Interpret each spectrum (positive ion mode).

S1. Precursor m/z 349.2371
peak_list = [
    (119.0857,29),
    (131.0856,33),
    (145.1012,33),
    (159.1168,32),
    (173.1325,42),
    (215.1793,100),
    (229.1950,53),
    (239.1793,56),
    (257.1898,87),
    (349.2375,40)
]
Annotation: The ion is C21H33O4+. RT = 582 s.
Peaks: 349.2375 = C21H33O4+ precursor; 257.1898 = C18H25O+ (loss of C3H8O3); 239.1793 = C18H23+; 229.1950 = C17H25+; 215.1793 = C16H23+; 173.1325 = C13H17+; 159.1168 = C12H15+; 131.0856 = C10H11+; 119.0857 = C9H11+

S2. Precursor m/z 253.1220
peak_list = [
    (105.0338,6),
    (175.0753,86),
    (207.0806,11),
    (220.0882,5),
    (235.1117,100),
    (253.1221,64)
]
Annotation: Ion C17H17O2+, likely [M+H]+ of C17H16O2; structure open. RT = 583 s.
Peaks: 253.1221 = C17H17O2+ precursor; 235.1117 = C17H15O+ (loss of H2O); 207.0806 = C15H11O+ (loss of C2H6O); 175.0753 = C11H11O2+ (loss of C6H6); 105.0338 = C7H5O+

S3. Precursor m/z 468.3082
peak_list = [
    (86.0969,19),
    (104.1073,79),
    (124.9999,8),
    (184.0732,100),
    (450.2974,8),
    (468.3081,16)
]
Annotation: [M+H]+ of LPC 14:0, C22H46NO7P (rule-based lipid annotation). Branching and the place of the chain on the backbone are not determined. RT = 579 s.
Peaks: 468.3081 = C22H47NO7P+ precursor; 450.2974 = C22H45NO6P+ (loss of H2O); 184.0732 = C5H15NO4P+; 124.9999 = C2H6O4P+; 104.1073 = C5H14NO+; 86.0969 = C5H12N+

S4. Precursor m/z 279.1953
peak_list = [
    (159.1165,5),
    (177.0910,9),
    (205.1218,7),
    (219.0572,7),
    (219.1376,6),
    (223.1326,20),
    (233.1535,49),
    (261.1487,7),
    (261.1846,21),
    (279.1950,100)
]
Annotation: The ion is C17H27O3+. RT = 570 s.
Peaks: 279.1950 = C17H27O3+ precursor; 261.1846 = C17H25O2+ (loss of H2O); 233.1535 = C15H21O2+ (loss of C2H6O); 223.1326 = C13H19O3+ (loss of C4H8); 219.1376 = C14H19O2+ (loss of C3H8O); 205.1218 = C13H17O2+ (loss of C4H10O); 177.0910 = C11H13O2+; 159.1165 = C12H15+

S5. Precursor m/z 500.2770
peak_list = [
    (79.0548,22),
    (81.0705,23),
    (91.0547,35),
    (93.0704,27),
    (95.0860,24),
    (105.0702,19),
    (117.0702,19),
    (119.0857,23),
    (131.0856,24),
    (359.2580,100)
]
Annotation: Lipid: LPE 20:5 (C25H42NO7P, [M+H]+). Double-bond position and branching are not determined. RT = 578 s.
Peaks: 359.2580 = C23H35O3+; 131.0856 = C10H11+; 119.0857 = C9H11+; 117.0702 = C9H9+; 105.0702 = C8H9+; 95.0860 = C7H11+; 93.0704 = C7H9+; 91.0547 = C7H7+; 81.0705 = C6H9+; 79.0548 = C6H7+

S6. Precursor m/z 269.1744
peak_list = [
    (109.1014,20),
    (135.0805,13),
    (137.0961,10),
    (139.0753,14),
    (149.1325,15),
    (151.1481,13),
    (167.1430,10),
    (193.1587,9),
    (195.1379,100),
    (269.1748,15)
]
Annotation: The ion is C15H25O4+. RT = 582 s.
Peaks: 269.1748 = C15H25O4+ precursor; 195.1379 = C12H19O2+ (loss of C3H6O2); 193.1587 = C13H21O+ (loss of C2H4O3); 167.1430 = C11H19O+; 151.1481 = C11H19+; 149.1325 = C11H17+; 139.0753 = C8H11O2+; 137.0961 = C9H13O+; 135.0805 = C9H11O+; 109.1014 = C8H13+

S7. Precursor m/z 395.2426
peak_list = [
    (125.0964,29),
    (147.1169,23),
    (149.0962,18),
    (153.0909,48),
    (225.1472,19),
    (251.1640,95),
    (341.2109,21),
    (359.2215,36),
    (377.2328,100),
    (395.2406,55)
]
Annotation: No confident match or formula. RT = 589 s

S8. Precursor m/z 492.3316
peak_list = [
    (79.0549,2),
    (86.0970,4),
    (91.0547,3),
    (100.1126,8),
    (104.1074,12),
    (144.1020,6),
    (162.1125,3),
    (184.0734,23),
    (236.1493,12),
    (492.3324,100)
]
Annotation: Fragments are those of a lyso-DGTS or lyso-DGTA betaine lipid. Mass fits LDGTS 18:5, C28H45NO6, as [M+H]+. The chain is known only by its carbons and double bonds. RT = 574 s.
Peaks: 492.3324 = C28H46NO6+ precursor; 236.1493 = C10H22NO5+; 162.1125 = C7H16NO3+; 144.1020 = C7H14NO2+; 100.1126 = C6H14N+; 91.0547 = C7H7+; 79.0549 = C6H7+

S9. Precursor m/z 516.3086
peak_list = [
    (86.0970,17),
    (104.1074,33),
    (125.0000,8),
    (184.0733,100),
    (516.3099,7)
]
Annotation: Level 3: LPC 18:4 | C26H46NO7P | [M+H]+. The chain is known only by its carbons and double bonds. RT = 572 s.
Peaks: 516.3099 = C26H47NO7P+ precursor; 184.0733 = C5H15NO4P+; 125.0000 = C2H6O4P+; 104.1074 = C5H14NO+; 86.0970 = C5H12N+

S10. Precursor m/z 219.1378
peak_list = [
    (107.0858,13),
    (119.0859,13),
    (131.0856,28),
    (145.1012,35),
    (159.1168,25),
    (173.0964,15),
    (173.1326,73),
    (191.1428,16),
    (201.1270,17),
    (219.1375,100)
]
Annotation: The ion is C14H19O2+. RT = 571 s.
Peaks: 219.1375 = C14H19O2+ precursor; 201.1270 = C14H17O+ (loss of H2O); 191.1428 = C13H19O+ (loss of CO); 173.1326 = C13H17+ (loss of CH2O2); 173.0964 = C12H13O+ (loss of C2H6O); 159.1168 = C12H15+ (loss of C2H4O2); 131.0856 = C10H11+ (loss of C4H8O2); 119.0859 = C9H11+; 107.0858 = C8H11+

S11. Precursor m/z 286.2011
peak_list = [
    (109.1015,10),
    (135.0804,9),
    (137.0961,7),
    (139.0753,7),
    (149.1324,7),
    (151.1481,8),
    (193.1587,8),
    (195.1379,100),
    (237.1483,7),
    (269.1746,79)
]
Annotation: The ion is C15H28NO4+. RT = 584 s.
Peaks: 269.1746 = C15H25O4+ (loss of NH3); 237.1483 = C14H21O3+ (loss of CH7NO); 195.1379 = C12H19O2+ (loss of C3H9NO2); 193.1587 = C13H21O+ (loss of C2H7NO3); 151.1481 = C11H19+; 149.1324 = C11H17+; 139.0753 = C8H11O2+; 137.0961 = C9H13O+; 135.0804 = C9H11O+; 109.1015 = C8H13+

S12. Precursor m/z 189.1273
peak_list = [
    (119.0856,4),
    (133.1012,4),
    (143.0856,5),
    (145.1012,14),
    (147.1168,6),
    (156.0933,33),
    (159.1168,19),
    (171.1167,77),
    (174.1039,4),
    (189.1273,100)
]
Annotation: The ion is C13H17O+. RT = 592 s.
Peaks: 189.1273 = C13H17O+ precursor; 171.1167 = C13H15+ (loss of H2O); 159.1168 = C12H15+ (loss of CH2O); 156.0933 = C12H12+•; 147.1168 = C11H15+ (loss of C2H2O); 143.0856 = C11H11+ (loss of C2H6O); 119.0856 = C9H11+ (loss of C4H6O)

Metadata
Source given for the study: environmental samples
Acquired on: Q Exactive
Preparation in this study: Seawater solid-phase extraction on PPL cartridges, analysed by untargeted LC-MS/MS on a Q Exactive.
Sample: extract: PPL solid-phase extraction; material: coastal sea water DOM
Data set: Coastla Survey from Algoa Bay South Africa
